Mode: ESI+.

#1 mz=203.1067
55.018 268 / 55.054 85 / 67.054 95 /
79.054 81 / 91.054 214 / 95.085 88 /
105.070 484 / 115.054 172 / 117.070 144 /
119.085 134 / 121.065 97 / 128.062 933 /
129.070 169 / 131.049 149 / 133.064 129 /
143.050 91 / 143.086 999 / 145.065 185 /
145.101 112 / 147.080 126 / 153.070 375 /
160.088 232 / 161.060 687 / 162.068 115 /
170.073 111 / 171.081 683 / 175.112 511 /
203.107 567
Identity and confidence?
Composition C13H15O2+; not identified further. Confidence 1.00. Observed at 637 s.
Peaks: 55.018: C3H3O+ (C10H12O lost) | 55.054: C4H7+ (C9H8O2 lost) | 67.054: C5H7+ (C8H8O2 lost) | 79.054: C6H7+ (C7H8O2 lost) | 91.054: C7H7+ (C6H8O2 lost) | 95.085: C7H11+ (C6H4O2 lost) | 105.070: C8H9+ (C5H6O2 lost) | 115.054: C9H7+ (C4H8O2 lost) | 117.070: C9H9+ (C4H6O2 lost) | 119.085: C9H11+ (C4H4O2 lost) | 121.065: C8H9O+ (C5H6O lost) | 128.062: C10H8+• | 129.070: C10H9+ (C3H6O2 lost) | 131.049: C9H7O+ (C4H8O lost) | 133.064: C9H9O+ (C4H6O lost) | 143.050: C10H7O+ (C3H8O lost) | 143.086: C11H11+ (C2H4O2 lost) | 145.065: C10H9O+ (C3H6O lost) | 145.101: C11H13+ (C2H2O2 lost) | 147.080: C10H11O+ (C3H4O lost) | 153.070: C12H9+ (CH6O2 lost) | 160.088: C11H12O+• | 161.060: C10H9O2+ (C3H6 lost) | 162.068: C10H10O2+• | 170.073: C12H10O+• | 171.081: C12H11O+ (CH4O lost) | 175.112: C12H15O+ (CO lost) | 203.107: precursor

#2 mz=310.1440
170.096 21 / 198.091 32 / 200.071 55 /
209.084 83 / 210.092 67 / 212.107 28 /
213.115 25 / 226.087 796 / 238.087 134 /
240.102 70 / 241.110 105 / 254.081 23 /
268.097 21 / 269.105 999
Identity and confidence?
Composition C19H20NO3+; not identified further. Confidence 1.00. Observed at 652 s.
Peaks: 200.071: C12H10NO2+ (C7H10O lost) | 210.092: C14H12NO+ (C5H8O2 lost) | 226.087: C14H12NO2+ (C5H8O lost) | 238.087: C15H12NO2+ (C4H8O lost) | 240.102: C15H14NO2+ (C4H6O lost) | 241.110: C15H15NO2+• | 269.105: C16H15NO3+•

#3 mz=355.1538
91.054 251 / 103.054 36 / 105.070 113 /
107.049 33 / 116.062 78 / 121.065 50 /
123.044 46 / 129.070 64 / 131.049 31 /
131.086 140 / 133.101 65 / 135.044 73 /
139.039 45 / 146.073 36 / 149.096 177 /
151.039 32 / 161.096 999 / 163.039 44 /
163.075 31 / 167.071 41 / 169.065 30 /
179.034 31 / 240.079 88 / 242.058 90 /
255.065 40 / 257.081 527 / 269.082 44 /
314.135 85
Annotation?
Tentative composition C21H23O5+. Confidence 0.63. Observed at 656 s.
Peaks: 91.054: C7H7+ | 105.070: C8H9+ | 121.065: C8H9O+ | 123.044: C7H7O2+ | 129.070: C10H9+ | 131.086: C10H11+ | 133.101: C10H13+ | 135.044: C8H7O2+ | 139.039: C7H7O3+ | 149.096: C10H13O+ | 161.096: C11H13O+ (C10H10O4 lost) | 163.039: C9H7O3+ (C12H16O2 lost) | 167.071: C9H11O3+ (C12H12O2 lost) | 255.065: C15H11O4+ (C6H12O lost) | 257.081: C15H13O4+ (C6H10O lost)

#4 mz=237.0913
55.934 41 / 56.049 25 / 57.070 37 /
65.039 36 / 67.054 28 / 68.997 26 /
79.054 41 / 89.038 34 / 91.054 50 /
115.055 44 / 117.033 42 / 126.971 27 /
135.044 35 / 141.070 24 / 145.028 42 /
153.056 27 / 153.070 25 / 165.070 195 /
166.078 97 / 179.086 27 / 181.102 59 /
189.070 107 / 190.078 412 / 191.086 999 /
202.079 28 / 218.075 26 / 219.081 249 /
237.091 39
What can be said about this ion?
Composition C16H13O2+; not identified further. Confidence 1.00. Observed at 691 s.
Peaks: 79.054: C6H7+ (C10H6O2 lost) | 91.054: C7H7+ (C9H6O2 lost) | 115.055: C9H7+ (C7H6O2 lost) | 117.033: C8H5O+ (C8H8O lost) | 145.028: C9H5O2+ (C7H8 lost) | 165.070: C13H9+ (C3H4O2 lost) | 181.102: C14H13+ (C2O2 lost) | 189.070: C15H9+ (CH4O2 lost) | 190.078: C15H10+• | 191.086: C15H11+ (CH2O2 lost) | 219.081: C16H11O+ (H2O lost) | 237.091: precursor

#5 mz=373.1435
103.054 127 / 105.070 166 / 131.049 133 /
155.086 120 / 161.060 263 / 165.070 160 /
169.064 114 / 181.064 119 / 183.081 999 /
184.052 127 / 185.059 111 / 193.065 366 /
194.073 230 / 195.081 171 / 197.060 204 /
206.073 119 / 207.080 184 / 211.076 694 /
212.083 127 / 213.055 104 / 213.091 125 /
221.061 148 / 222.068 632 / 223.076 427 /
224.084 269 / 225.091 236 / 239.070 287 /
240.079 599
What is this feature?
Tentative composition C24H21O4+. Confidence 0.60. Observed at 692 s.
Peaks: 103.054: C8H7+ | 105.070: C8H9+ | 131.049: C9H7O+ | 155.086: C12H11+ | 161.060: C10H9O2+ | 165.070: C13H9+ | 169.064: C12H9O+ | 181.064: C13H9O+ (C11H12O3 lost) | 183.081: C13H11O+ (C11H10O3 lost) | 184.052: C12H8O2+• | 185.059: C12H9O2+ (C12H12O2 lost) | 193.065: C14H9O+ (C10H12O3 lost) | 194.073: C14H10O+• | 195.081: C14H11O+ (C10H10O3 lost) | 197.060: C13H9O2+ (C11H12O2 lost) | 206.073: C15H10O+• | 207.080: C15H11O+ (C9H10O3 lost) | 211.076: C14H11O2+ (C10H10O2 lost) | 212.083: C14H12O2+• | 213.055: C13H9O3+ (C11H12O lost) | 213.091: C14H13O2+ (C10H8O2 lost) | 222.068: C15H10O2+• | 223.076: C15H11O2+ (C9H10O2 lost) | 224.084: C15H12O2+• | 225.091: C15H13O2+ (C9H8O2 lost) | 239.070: C15H11O3+ (C9H10O lost) | 240.079: C15H12O3+•

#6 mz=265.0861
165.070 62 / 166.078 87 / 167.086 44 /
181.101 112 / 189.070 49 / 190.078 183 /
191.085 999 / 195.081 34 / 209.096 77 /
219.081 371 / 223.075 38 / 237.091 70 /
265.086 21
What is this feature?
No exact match. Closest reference: Dihydrotanshinone i, Cc1cccc2c3c(ccc12)C1=C(C(=O)C3=O)C(C)CO1 ([M+H]+ 279.1016), shifted by -14.0157 (-CH2). That gives C17H12O3 ([M+H]+). The formula is firmer than the structure. Observed at 692 s.
Peaks: 165.070: C13H9+ (C4H4O3 lost) | 167.086: C13H11+ (C4H2O3 lost) | 181.101: C14H13+ (C3O3 lost) | 189.070: C15H9+ (C2H4O3 lost) | 190.078: C15H10+• | 191.085: C15H11+ (C2H2O3 lost) | 195.081: C14H11O+ (C3H2O2 lost) | 209.096: C15H13O+ (C2O2 lost) | 219.081: C16H11O+ (CH2O2 lost) | 223.075: C15H11O2+ (C2H2O lost) | 237.091: C16H13O2+ (CO lost) | 265.086: precursor

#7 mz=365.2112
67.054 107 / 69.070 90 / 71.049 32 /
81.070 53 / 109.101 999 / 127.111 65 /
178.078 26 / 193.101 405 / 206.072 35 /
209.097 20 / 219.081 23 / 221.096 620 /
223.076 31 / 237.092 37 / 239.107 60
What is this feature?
Level 4: C24H29O3+. Observed at 687 s.
Peaks: 67.054: C5H7+ | 69.070: C5H9+ | 81.070: C6H9+ | 109.101: C8H13+ | 127.111: C8H15O+ | 193.101: C15H13+ (C9H16O3 lost) | 221.096: C16H13O+ (C8H16O2 lost) | 239.107: C16H15O2+ (C8H14O lost)

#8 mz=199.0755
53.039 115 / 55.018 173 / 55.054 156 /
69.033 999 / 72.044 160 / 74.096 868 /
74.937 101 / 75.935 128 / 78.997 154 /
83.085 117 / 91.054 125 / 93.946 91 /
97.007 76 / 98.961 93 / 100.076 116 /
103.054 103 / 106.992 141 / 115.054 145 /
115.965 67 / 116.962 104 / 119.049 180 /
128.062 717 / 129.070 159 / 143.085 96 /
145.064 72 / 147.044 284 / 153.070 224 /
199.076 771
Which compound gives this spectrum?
Composition C13H11O2+; not identified further. Confidence 1.00. Observed at 694 s.
Peaks: 53.039: C4H5+ (C9H6O2 lost) | 55.018: C3H3O+ (C10H8O lost) | 69.033: C4H5O+ (C9H6O lost) | 91.054: C7H7+ (C6H4O2 lost) | 103.054: C8H7+ (C5H4O2 lost) | 115.054: C9H7+ (C4H4O2 lost) | 119.049: C8H7O+ (C5H4O lost) | 128.062: C10H8+• | 129.070: C10H9+ (C3H2O2 lost) | 143.085: C11H11+ (C2O2 lost) | 145.064: C10H9O+ (C3H2O lost) | 147.044: C9H7O2+ (C4H4 lost) | 153.070: C12H9+ (CH2O2 lost) | 199.076: precursor

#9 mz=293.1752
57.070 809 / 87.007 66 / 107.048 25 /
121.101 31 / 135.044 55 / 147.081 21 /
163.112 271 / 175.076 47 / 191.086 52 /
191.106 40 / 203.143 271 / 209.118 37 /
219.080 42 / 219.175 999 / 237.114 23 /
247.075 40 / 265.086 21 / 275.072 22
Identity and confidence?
Likely formula C17H24O4 ([M+H]+, ion C17H25O4+). Confidence 0.99. Observed at 670 s.
Peaks: 57.070: C4H9+ | 87.007: C3H3O3+ | 135.044: C8H7O2+ (C9H18O2 lost) | 163.112: C11H15O+ (C6H10O3 lost) | 175.076: C11H11O2+ (C6H14O2 lost) | 191.086: C15H11+ (C2H14O4 lost) | 191.106: C12H15O2+ (C5H10O2 lost) | 203.143: C14H19O+ (C3H6O3 lost) | 219.175: C15H23O+ (C2H2O3 lost)
Candidates for C17H24O4 [M+H]+, with the chance of each: 3-(3,5-ditert-butyl-4-hydroxyphenyl)-2-oxopropanoic acid, CC(C)(C)c1cc(CC(=O)C(=O)O)cc(C(C)(C)C)c1O (48%) | not listed (52%)

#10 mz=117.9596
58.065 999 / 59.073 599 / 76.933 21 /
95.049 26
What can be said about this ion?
Unknown. Observed at 645 s.

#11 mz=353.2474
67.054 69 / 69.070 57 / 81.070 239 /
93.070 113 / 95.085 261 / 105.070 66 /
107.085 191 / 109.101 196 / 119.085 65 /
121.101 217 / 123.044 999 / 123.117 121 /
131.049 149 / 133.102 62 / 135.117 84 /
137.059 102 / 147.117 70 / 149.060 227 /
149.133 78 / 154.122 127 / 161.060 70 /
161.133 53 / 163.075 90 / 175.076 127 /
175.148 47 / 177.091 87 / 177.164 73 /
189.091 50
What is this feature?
Composition C24H33O2+; not identified further. Confidence 0.99. Observed at 681 s.
Peaks: 67.054: C5H7+ | 69.070: C5H9+ | 81.070: C6H9+ | 93.070: C7H9+ | 95.085: C7H11+ | 105.070: C8H9+ | 107.085: C8H11+ | 109.101: C8H13+ | 119.085: C9H11+ | 121.101: C9H13+ | 123.044: C7H7O2+ | 123.117: C9H15+ | 131.049: C9H7O+ | 133.102: C10H13+ | 135.117: C10H15+ | 137.059: C8H9O2+ | 147.117: C11H15+ | 149.060: C9H9O2+ | 149.133: C11H17+ | 161.060: C10H9O2+ (C14H24 lost) | 161.133: C12H17+ (C12H16O2 lost) | 163.075: C10H11O2+ (C14H22 lost) | 175.076: C11H11O2+ (C13H22 lost) | 175.148: C13H19+ (C11H14O2 lost) | 177.091: C11H13O2+ (C13H20 lost) | 177.164: C13H21+ (C11H12O2 lost) | 189.091: C12H13O2+ (C12H20 lost)

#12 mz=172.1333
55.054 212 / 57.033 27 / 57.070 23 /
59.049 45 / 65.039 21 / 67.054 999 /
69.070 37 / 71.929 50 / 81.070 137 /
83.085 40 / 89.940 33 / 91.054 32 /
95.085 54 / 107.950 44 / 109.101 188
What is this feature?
Composition C9H18NO2+; not identified further. Confidence 0.99. Observed at 698 s.
Peaks: 55.054: C4H7+ (C5H11NO2 lost) | 59.049: C3H7O+ (C6H11NO lost) | 67.054: C5H7+ (C4H11NO2 lost) | 81.070: C6H9+ (C3H9NO2 lost) | 83.085: C6H11+ (C3H7NO2 lost) | 95.085: C7H11+ (C2H7NO2 lost) | 109.101: C8H13+ (CH5NO2 lost)

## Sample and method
Sample origin: Piper
Mass spectrometer: Orbitrap ID-X
Preparation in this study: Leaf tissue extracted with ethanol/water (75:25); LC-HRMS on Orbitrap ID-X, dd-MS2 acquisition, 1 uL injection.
This injection: material: leaf; extract: ethanol/water 75:25; method: LC-HRMS Orbitrap ID-X, dd-MS2, 1 uL injection
Study: Piper Plants LC-HRMS Screening
Keywords: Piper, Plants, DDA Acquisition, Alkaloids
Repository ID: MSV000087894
